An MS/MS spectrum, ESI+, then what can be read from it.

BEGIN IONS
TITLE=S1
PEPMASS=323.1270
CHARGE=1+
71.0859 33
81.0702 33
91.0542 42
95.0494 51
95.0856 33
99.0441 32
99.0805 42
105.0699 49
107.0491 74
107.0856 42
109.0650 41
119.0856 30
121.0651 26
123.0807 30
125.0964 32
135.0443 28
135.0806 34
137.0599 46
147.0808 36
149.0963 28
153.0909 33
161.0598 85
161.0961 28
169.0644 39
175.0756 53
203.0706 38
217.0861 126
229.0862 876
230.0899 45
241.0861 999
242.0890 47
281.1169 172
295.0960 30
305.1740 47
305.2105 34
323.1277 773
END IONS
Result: Fragments: 241.0861 C15H13O3+, 229.0862 C14H13O3+. Ion formula C20H19O4+; adduct and structure open. (p = 0.99). Retention time: 4.4 min.

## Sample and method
Species: Homo sapiens
Acquired on: Q Exactive
Method: C18 positive ESI, Q Exactive
Extract: ethanol-water (9:1)
Clinical group: healthy
Material: vagina
Dataset: Amerindians UrbanizationGradient
Keywords: feces, urine, skin, urban
